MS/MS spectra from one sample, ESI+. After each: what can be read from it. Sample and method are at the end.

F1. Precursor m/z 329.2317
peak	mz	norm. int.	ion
1	293.211	100	C18H29O3+ loss of 2 H2O
2	211.133	29	C12H19O3+
3	173.117	33	C9H17O3+
4	157.122	70	C9H17O2+
5	139.112	56	C9H15O+
6	109.101	43	C8H13+
7	99.080	32	C6H11O+
8	95.085	27	C7H11+
9	71.086	32	C5H11+
10	67.055	31	C5H7+
ID: C18H33O5+; most likely C18H32O5 as [M+H]+. No structure assigned. It comes off at 3.3 min.

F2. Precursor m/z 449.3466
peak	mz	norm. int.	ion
1	377.305	42	C24H41O3+ loss of H8O4
2	359.294	64	C24H39O2+ loss of H10O5
3	349.311	39	C23H41O2+
4	147.117	63	C11H15+
5	121.101	48	C9H13+
6	109.101	51	C8H13+
7	95.085	87	C7H11+
8	81.070	100	C6H9+
9	67.055	65	C5H7+
10	57.070	61	C4H9+
ID: Composition C24H49O7+; not identified further. Another ion of the same compound would help confirm this. It comes off at 3.3 min.

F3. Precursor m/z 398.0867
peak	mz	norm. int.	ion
1	398.087	50	C20H16NO8+ precursor
2	381.080	10
3	380.076	100	C20H14NO7+ loss of H2O
4	339.050	70	C18H11O7+ loss of C2H5NO
5	324.026	44
6	311.054	21	C17H11O6+ loss of C3H5NO2
7	303.049	9	C15H11O7+ loss of C5H5NO
8	295.059	8	C17H11O5+
9	285.039	67	C15H9O6+
10	283.059	10	C16H11O5+
ID: Composition C20H16NO8+; not identified further. It comes off at 3.3 min.

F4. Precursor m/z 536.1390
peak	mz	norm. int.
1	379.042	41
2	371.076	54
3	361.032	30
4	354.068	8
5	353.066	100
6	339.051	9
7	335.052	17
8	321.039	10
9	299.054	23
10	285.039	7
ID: No annotation. It comes off at 3.4 min.

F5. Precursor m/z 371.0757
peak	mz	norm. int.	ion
1	354.070	10
2	353.066	100	C19H13O7+ loss of H2O
3	325.070	5	C18H13O6+ loss of CH2O2
4	299.055	32	C16H11O6+ loss of C3H4O2
5	269.046	9	C15H9O5+
6	241.049	4	C14H9O4+
7	193.050	6	C10H9O4+
8	133.086	11
9	89.060	19
10	85.028	15	C4H5O2+
ID: Composition C19H15O8+; not identified further. It comes off at 3.4 min.

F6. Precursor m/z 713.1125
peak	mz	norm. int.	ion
1	419.039	10
2	369.060	7	C19H13O8+
3	365.030	10
4	357.061	22	C18H13O8+
5	351.050	38	C19H11O7+
6	340.053	10
7	339.050	77	C18H11O7+
8	303.049	24	C15H11O7+
9	297.038	14	C16H9O6+
10	285.039	100	C15H9O6+
ID: Composition C36H25O16+; not identified further. It comes off at 3.4 min.

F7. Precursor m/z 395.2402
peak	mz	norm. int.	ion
1	395.241	100	C20H36NaO6+ precursor
2	349.310	16
3	135.117	5	C10H15+
4	123.117	7	C9H15+
5	121.101	7	C9H13+
6	109.101	8	C8H13+
7	95.086	19	C7H11+
8	81.070	17	C6H9+
9	67.055	8	C5H7+
10	57.070	13	C4H9+
ID: C20H36NaO6+; most likely C20H36O6 as [M+Na]+. No structure assigned. It comes off at 3.4 min.

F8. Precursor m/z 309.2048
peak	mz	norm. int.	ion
1	309.203	97	C18H29O4+ precursor
2	291.195	100	C18H27O3+ loss of H2O
3	273.184	47	C18H25O2+ loss of 2 H2O
4	233.115	41
5	193.122	63
6	125.096	36	C8H13O+
7	107.086	34	C8H11+
8	97.101	36	C7H13+
9	95.086	32	C7H11+
10	81.070	46	C6H9+
ID: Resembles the [M+H-2H2O]+ spectrum of FA 18:2;O3 (m/z 293.2111); the precursor differs by +O. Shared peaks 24, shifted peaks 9. Ion formula C18H29O4+. The scaffold is a hypothesis. It comes off at 3.4 min.

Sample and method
Source given for the study: environmental samples
Mass spectrometer: Q Exactive
Preparation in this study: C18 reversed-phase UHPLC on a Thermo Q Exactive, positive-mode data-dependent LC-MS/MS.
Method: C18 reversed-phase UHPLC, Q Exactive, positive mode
Data set: EMP 500 Metabolomics
